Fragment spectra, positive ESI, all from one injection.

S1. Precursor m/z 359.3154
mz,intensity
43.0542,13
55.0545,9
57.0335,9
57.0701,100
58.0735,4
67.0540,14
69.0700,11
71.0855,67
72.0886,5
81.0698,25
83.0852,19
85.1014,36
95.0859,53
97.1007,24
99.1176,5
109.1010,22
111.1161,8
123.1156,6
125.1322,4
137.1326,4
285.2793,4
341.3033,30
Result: [M+H]+ of MG 18:0, C21H42O4; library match, given at the level the spectrum supports. Class: monoacylglycerol.
Peak formulas, by exact mass: 341.3033 C21H41O3+ (H2O lost); 285.2793 C18H37O2+ (C3H6O2 lost); 137.1326 C10H17+; 123.1156 C9H15+; 111.1161 C8H15+; 109.1010 C8H13+; 99.1176 C7H15+; 97.1007 C7H13+; 95.0859 C7H11+; 85.1014 C6H13+; 83.0852 C6H11+; 81.0698 C6H9+; 71.0855 C5H11+; 69.0700 C5H9+; 67.0540 C5H7+; 57.0701 C4H9+; 57.0335 C3H5O+; 55.0545 C4H7+

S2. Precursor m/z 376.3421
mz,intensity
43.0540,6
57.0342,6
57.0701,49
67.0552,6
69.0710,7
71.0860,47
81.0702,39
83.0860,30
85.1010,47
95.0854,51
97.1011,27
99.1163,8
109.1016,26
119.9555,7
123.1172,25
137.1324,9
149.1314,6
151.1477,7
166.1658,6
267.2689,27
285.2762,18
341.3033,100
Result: Composition C21H46NO4+; not identified further. Class: Glycerolipids.
Peak formulas, by exact mass: 341.3033 C21H41O3+ (H2O + NH3 lost); 267.2689 C18H35O+; 151.1477 C11H19+; 149.1314 C11H17+; 137.1324 C10H17+; 123.1172 C9H15+; 109.1016 C8H13+; 99.1163 C7H15+; 97.1011 C7H13+; 95.0854 C7H11+; 85.1010 C6H13+; 83.0860 C6H11+; 81.0702 C6H9+; 71.0860 C5H11+; 57.0701 C4H9+; 57.0342 C3H5O+; 43.0540 C3H7+

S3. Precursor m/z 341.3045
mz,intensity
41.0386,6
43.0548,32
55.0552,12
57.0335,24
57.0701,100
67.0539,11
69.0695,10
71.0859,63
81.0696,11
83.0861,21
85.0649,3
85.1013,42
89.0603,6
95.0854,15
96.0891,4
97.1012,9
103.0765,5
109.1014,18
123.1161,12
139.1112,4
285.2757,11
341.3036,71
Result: Composition C21H41O3+; not identified further. Class: Glycerolipids.
Peak formulas, by exact mass: 341.3036 C21H41O3+ (precursor); 123.1161 C9H15+; 109.1014 C8H13+; 97.1012 C7H13+; 95.0854 C7H11+; 85.1013 C6H13+; 83.0861 C6H11+; 81.0696 C6H9+; 71.0859 C5H11+; 69.0695 C5H9+; 67.0539 C5H7+; 57.0701 C4H9+; 57.0335 C3H5O+; 43.0548 C3H7+; 41.0386 C3H5+

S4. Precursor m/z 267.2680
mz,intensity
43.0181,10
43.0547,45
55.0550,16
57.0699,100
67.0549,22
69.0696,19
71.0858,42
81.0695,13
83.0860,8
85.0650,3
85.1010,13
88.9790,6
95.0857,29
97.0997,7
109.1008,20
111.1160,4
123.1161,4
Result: Composition C18H35O+; not identified further. Class: Fatty Acyls.
Peak formulas, by exact mass: 109.1008 C8H13+; 95.0857 C7H11+; 85.1010 C6H13+; 83.0860 C6H11+; 81.0695 C6H9+; 71.0858 C5H11+; 69.0696 C5H9+; 67.0549 C5H7+; 57.0699 C4H9+; 55.0550 C4H7+; 43.0547 C3H7+; 43.0181 C2H3O+

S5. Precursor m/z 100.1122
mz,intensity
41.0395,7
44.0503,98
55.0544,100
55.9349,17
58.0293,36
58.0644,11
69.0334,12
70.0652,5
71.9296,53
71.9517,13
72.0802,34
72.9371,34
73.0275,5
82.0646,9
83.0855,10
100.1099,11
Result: Ion C6H14N+, likely [M+H]+ of C6H13N; structure open.
Peak formulas, by exact mass: 83.0855 C6H11+ (NH3 lost); 72.0802 C4H10N+ (C2H4 lost); 70.0652 C4H8N+ (C2H6 lost); 58.0644 C3H8N+ (C3H6 lost); 55.0544 C4H7+ (C2H7N lost); 44.0503 C2H6N+ (C4H8 lost); 41.0395 C3H5+ (C3H9N lost)
Ranked candidates for C6H13N [M+H]+: 23% CC1CCCCN1; 6% 4-Methylpiperidine, CC1CCNCC1; 5% Hexamethyleneimine, C1CCCNCC1; 5% Cyclohexylamine, NC1CCCCC1; 61% other

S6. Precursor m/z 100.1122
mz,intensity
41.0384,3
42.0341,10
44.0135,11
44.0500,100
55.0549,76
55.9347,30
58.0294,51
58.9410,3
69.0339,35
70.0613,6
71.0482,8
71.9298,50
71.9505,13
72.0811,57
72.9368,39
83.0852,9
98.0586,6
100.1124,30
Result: Ion C6H14N+, likely [M+H]+ of C6H13N; structure open.
Peak formulas, by exact mass: 100.1124 C6H14N+ (precursor); 83.0852 C6H11+ (NH3 lost); 72.0811 C4H10N+ (C2H4 lost); 55.0549 C4H7+ (C2H7N lost); 44.0500 C2H6N+ (C4H8 lost); 42.0341 C2H4N+ (C4H10 lost)
Ranked candidates for C6H13N [M+H]+: 23% CC1CCCCN1; 6% 4-Methylpiperidine, CC1CCNCC1; 5% Hexamethyleneimine, C1CCCNCC1; 5% Cyclohexylamine, NC1CCCCC1; 61% other

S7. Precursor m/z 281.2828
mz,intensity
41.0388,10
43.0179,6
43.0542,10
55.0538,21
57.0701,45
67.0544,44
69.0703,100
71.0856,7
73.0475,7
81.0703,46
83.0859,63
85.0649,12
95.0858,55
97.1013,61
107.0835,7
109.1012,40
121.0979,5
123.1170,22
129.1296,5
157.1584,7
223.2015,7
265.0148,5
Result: Composition C19H37O+; not identified further.
Peak formulas, by exact mass: 157.1584 C10H21O+; 123.1170 C9H15+; 109.1012 C8H13+; 97.1013 C7H13+; 95.0858 C7H11+; 85.0649 C5H9O+; 83.0859 C6H11+; 81.0703 C6H9+; 71.0856 C5H11+; 69.0703 C5H9+; 67.0544 C5H7+; 57.0701 C4H9+; 55.0538 C4H7+; 43.0542 C3H7+; 43.0179 C2H3O+; 41.0388 C3H5+

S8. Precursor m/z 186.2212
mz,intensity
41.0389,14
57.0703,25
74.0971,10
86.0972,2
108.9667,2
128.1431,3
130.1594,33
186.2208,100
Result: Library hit: Tributylamine; C12H27N; [M+H]+; CCCCN(CCCC)CCCC.
Peak formulas, by exact mass: 186.2208 C12H28N+ (precursor); 130.1594 C8H20N+ (*N(CCCC)CCCC); 128.1431 C8H18N+ (*N(CCCC)CCCC); 86.0972 C5H12N+; 74.0971 C4H12N+; 57.0703 C4H9+ (*CCCC)

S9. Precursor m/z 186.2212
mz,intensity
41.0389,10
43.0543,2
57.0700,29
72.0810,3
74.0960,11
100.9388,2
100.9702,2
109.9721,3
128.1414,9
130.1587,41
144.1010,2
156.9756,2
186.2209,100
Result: Composition C12H28N+; not identified further. Class: Organonitrogen compounds.
Peak formulas, by exact mass: 186.2209 C12H28N+ (precursor); 130.1587 C8H20N+ (C4H8 lost); 74.0960 C4H12N+; 72.0810 C4H10N+; 57.0700 C4H9+; 43.0543 C3H7+; 41.0389 C3H5+

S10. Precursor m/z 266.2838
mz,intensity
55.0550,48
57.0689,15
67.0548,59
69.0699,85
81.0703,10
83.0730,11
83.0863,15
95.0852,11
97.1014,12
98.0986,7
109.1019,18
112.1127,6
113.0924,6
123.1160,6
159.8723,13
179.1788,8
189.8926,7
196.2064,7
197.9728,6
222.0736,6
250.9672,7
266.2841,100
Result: Composition C18H36N+; not identified further.
Peak formulas, by exact mass: 266.2841 C18H36N+ (precursor); 196.2064 C13H26N+ (C5H10 lost); 179.1788 C13H23+ (C5H13N lost); 123.1160 C9H15+; 112.1127 C7H14N+; 109.1019 C8H13+; 97.1014 C7H13+; 95.0852 C7H11+; 83.0863 C6H11+; 81.0703 C6H9+; 69.0699 C5H9+; 67.0548 C5H7+; 57.0689 C4H9+; 55.0550 C4H7+

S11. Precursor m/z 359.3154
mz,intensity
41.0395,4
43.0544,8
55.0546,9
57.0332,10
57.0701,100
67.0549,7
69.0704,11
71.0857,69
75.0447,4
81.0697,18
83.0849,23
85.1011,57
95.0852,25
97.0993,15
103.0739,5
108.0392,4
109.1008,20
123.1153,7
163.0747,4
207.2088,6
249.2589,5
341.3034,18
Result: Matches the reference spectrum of MG 18:0: C21H42O4, ion [M+H]+. Belongs to monoacylglycerol.
Peak formulas, by exact mass: 341.3034 C21H41O3+ (H2O lost); 109.1008 C8H13+; 95.0852 C7H11+; 85.1011 C6H13+; 83.0849 C6H11+; 81.0697 C6H9+; 75.0447 C3H7O2+; 71.0857 C5H11+; 69.0704 C5H9+; 67.0549 C5H7+; 57.0701 C4H9+; 57.0332 C3H5O+; 55.0546 C4H7+

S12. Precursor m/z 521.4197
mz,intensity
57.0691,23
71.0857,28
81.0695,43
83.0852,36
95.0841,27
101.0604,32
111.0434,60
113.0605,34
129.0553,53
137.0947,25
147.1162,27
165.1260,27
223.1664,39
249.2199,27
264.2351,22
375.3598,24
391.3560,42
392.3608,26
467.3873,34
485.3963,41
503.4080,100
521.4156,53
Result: Ion formula probably C32H57O5+.
Peak formulas, by exact mass: 521.4156 C32H57O5+ (precursor); 503.4080 C32H55O4+ (H2O lost); 485.3963 C32H53O3+ (2 H2O lost); 467.3873 C32H51O2+ (3 H2O lost); 391.3560 C26H47O2+; 375.3598 C26H47O+; 249.2199 C17H29O+; 165.1260 C11H17O+; 147.1162 C11H15+; 129.0553 C6H9O3+; 111.0434 C6H7O2+; 101.0604 C5H9O2+; 83.0852 C6H11+; 81.0695 C6H9+; 71.0857 C5H11+; 57.0691 C4H9+

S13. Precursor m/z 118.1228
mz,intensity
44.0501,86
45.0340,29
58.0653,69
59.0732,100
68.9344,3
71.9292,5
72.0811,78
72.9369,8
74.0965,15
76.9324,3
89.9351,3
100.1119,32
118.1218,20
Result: Composition C6H16NO+; not identified further. Class: Organonitrogen compounds.
Peak formulas, by exact mass: 118.1218 C6H16NO+ (precursor); 100.1119 C6H14N+ (H2O lost); 74.0965 C4H12N+ (C2H4O lost); 72.0811 C4H10N+ (C2H6O lost); 58.0653 C3H8N+ (C3H8O lost); 45.0340 C2H5O+ (C4H11N lost); 44.0501 C2H6N+ (C4H10O lost)

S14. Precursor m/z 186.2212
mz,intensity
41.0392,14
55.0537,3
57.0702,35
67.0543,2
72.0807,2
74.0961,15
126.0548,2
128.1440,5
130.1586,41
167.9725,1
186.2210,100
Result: Composition C12H28N+; not identified further. Class: Organonitrogen compounds.
Peak formulas, by exact mass: 186.2210 C12H28N+ (precursor); 130.1586 C8H20N+ (C4H8 lost); 128.1440 C8H18N+ (C4H10 lost); 74.0961 C4H12N+; 72.0807 C4H10N+; 57.0702 C4H9+; 55.0537 C4H7+; 41.0392 C3H5+

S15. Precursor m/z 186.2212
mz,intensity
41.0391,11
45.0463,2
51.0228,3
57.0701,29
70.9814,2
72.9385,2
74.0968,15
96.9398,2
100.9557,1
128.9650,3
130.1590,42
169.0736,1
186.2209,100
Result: Composition C12H28N+; not identified further. Class: Organonitrogen compounds.
Peak formulas, by exact mass: 186.2209 C12H28N+ (precursor); 130.1590 C8H20N+ (C4H8 lost); 74.0968 C4H12N+; 57.0701 C4H9+; 41.0391 C3H5+

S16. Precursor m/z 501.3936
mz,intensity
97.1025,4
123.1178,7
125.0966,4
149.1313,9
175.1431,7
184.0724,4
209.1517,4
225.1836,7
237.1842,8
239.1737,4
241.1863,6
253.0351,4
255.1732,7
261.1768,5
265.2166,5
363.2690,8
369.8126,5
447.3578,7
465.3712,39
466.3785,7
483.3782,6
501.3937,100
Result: Composition C32H53O4+; not identified further.
Peak formulas, by exact mass: 501.3937 C32H53O4+ (precursor); 466.3785 C32H50O2+•; 465.3712 C32H49O2+ (2 H2O lost); 265.2166 C17H29O2+; 255.1732 C18H23O+; 237.1842 C15H25O2+; 225.1836 C14H25O2+; 184.0724 C9H12O4+•; 149.1313 C11H17+; 125.0966 C8H13O+

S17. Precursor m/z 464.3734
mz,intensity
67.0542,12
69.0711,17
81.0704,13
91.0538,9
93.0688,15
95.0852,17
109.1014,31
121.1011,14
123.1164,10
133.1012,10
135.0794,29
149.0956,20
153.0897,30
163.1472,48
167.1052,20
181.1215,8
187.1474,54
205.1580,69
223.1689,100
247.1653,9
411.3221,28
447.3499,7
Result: Ion formula probably C28H50NO4+.
Peak formulas, by exact mass: 411.3221 C28H43O2+ (2 H2O + NH3 lost); 223.1689 C14H23O2+; 205.1580 C14H21O+; 187.1474 C14H19+; 181.1215 C11H17O2+; 167.1052 C10H15O2+; 163.1472 C12H19+; 153.0897 C9H13O2+; 149.0956 C10H13O+; 135.0794 C9H11O+; 133.1012 C10H13+; 123.1164 C9H15+; 121.1011 C9H13+; 109.1014 C8H13+; 95.0852 C7H11+; 93.0688 C7H9+; 91.0538 C7H7+; 81.0704 C6H9+; 67.0542 C5H7+

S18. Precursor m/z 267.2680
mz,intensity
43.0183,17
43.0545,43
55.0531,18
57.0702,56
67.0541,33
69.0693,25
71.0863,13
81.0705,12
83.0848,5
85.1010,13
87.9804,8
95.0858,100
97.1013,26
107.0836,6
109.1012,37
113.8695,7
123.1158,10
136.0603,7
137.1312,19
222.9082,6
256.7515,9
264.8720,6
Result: Composition C18H35O+; not identified further.
Peak formulas, by exact mass: 137.1312 C10H17+; 123.1158 C9H15+; 109.1012 C8H13+; 97.1013 C7H13+; 95.0858 C7H11+; 85.1010 C6H13+; 83.0848 C6H11+; 81.0705 C6H9+; 71.0863 C5H11+; 69.0693 C5H9+; 67.0541 C5H7+; 57.0702 C4H9+; 55.0531 C4H7+; 43.0545 C3H7+; 43.0183 C2H3O+

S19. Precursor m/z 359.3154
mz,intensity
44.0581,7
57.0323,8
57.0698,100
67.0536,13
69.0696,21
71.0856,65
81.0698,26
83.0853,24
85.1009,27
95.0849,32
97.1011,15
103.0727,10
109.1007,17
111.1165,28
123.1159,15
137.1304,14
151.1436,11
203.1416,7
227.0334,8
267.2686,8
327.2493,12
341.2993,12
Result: Tentative: MG 18:0 (C21H42O4, [M+H]+). Compound class: monoacylglycerol.
Peak formulas, by exact mass: 123.1159 C9H15+; 111.1165 C8H15+; 109.1007 C8H13+; 97.1011 C7H13+; 95.0849 C7H11+; 85.1009 C6H13+; 83.0853 C6H11+; 81.0698 C6H9+; 71.0856 C5H11+; 69.0696 C5H9+; 67.0536 C5H7+; 57.0698 C4H9+; 57.0323 C3H5O+

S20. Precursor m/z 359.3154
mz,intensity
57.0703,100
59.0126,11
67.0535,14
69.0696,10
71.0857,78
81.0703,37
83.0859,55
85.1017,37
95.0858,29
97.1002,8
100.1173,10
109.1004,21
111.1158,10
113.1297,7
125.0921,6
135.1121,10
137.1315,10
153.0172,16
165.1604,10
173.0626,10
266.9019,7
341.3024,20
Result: C21H42O4, [M+H]+: MG 18:0 or an isomer (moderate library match). The spectrum gives chain length, not branching or attachment site. Class: monoacylglycerol.
Peak formulas, by exact mass: 341.3024 C21H41O3+ (H2O lost); 137.1315 C10H17+; 111.1158 C8H15+; 109.1004 C8H13+; 97.1002 C7H13+; 95.0858 C7H11+; 85.1017 C6H13+; 83.0859 C6H11+; 81.0703 C6H9+; 71.0857 C5H11+; 69.0696 C5H9+; 67.0535 C5H7+; 57.0703 C4H9+

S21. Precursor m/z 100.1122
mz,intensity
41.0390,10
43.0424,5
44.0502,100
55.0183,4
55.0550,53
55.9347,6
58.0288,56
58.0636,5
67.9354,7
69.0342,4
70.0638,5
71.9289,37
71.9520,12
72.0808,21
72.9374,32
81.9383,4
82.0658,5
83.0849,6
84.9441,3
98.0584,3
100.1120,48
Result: Ion C6H14N+, likely [M+H]+ of C6H13N; structure open.
Peak formulas, by exact mass: 100.1120 C6H14N+ (precursor); 83.0849 C6H11+ (NH3 lost); 72.0808 C4H10N+ (C2H4 lost); 55.0550 C4H7+ (C2H7N lost); 44.0502 C2H6N+ (C4H8 lost); 41.0390 C3H5+ (C3H9N lost)
Ranked candidates for C6H13N [M+H]+: 13% CC1CCCCN1; 6% Cyclohexylamine, NC1CCCCC1; 3% 2,5-dimethylpyrrolidine, CC1CCC(C)N1; 78% other

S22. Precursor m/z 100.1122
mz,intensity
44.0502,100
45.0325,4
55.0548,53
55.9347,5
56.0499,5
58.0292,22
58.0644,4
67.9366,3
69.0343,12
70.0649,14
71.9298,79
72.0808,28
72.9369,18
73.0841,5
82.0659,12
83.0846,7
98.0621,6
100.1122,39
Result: Ion C6H14N+, likely [M+H]+ of C6H13N; structure open.
Peak formulas, by exact mass: 100.1122 C6H14N+ (precursor); 83.0846 C6H11+ (NH3 lost); 72.0808 C4H10N+ (C2H4 lost); 70.0649 C4H8N+ (C2H6 lost); 58.0644 C3H8N+ (C3H6 lost); 56.0499 C3H6N+ (C3H8 lost); 55.0548 C4H7+ (C2H7N lost); 44.0502 C2H6N+ (C4H8 lost)
Ranked candidates for C6H13N [M+H]+: 13% CC1CCCCN1; 6% Cyclohexylamine, NC1CCCCC1; 3% 2,5-dimethylpyrrolidine, CC1CCC(C)N1; 78% other

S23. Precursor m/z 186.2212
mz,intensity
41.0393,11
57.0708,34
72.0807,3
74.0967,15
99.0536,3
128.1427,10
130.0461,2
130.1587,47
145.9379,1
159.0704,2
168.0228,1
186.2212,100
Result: Composition C12H28N+; not identified further. Class: Organonitrogen compounds.
Peak formulas, by exact mass: 186.2212 C12H28N+ (precursor); 130.1587 C8H20N+ (C4H8 lost); 128.1427 C8H18N+ (C4H10 lost); 74.0967 C4H12N+; 72.0807 C4H10N+; 41.0393 C3H5+

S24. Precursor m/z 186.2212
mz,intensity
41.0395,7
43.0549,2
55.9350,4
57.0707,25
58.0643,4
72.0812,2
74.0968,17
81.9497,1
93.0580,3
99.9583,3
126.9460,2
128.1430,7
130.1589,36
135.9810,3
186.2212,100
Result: Composition C12H28N+; not identified further. Class: Organonitrogen compounds.
Peak formulas, by exact mass: 186.2212 C12H28N+ (precursor); 130.1589 C8H20N+ (C4H8 lost); 128.1430 C8H18N+ (C4H10 lost); 74.0968 C4H12N+; 72.0812 C4H10N+; 58.0643 C3H8N+; 57.0707 C4H9+; 43.0549 C3H7+; 41.0395 C3H5+

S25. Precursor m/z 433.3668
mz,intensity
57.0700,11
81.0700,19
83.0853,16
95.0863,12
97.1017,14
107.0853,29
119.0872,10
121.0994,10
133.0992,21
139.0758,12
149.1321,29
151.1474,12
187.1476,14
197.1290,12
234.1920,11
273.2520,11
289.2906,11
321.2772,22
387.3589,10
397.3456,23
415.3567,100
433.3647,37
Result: Composition C28H49O3+; not identified further.
Peak formulas, by exact mass: 433.3647 C28H49O3+ (precursor); 415.3567 C28H47O2+ (H2O lost); 397.3456 C28H45O+ (2 H2O lost); 387.3589 C27H47O+ (CH2O2 lost); 321.2772 C21H37O2+; 187.1476 C14H19+; 151.1474 C11H19+; 149.1321 C11H17+; 139.0758 C8H11O2+; 107.0853 C8H11+; 97.1017 C7H13+; 95.0863 C7H11+; 83.0853 C6H11+; 81.0700 C6H9+; 57.0700 C4H9+

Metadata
Source: Homo sapiens
Instrument: 6545 Q-TOF LC/MS
Study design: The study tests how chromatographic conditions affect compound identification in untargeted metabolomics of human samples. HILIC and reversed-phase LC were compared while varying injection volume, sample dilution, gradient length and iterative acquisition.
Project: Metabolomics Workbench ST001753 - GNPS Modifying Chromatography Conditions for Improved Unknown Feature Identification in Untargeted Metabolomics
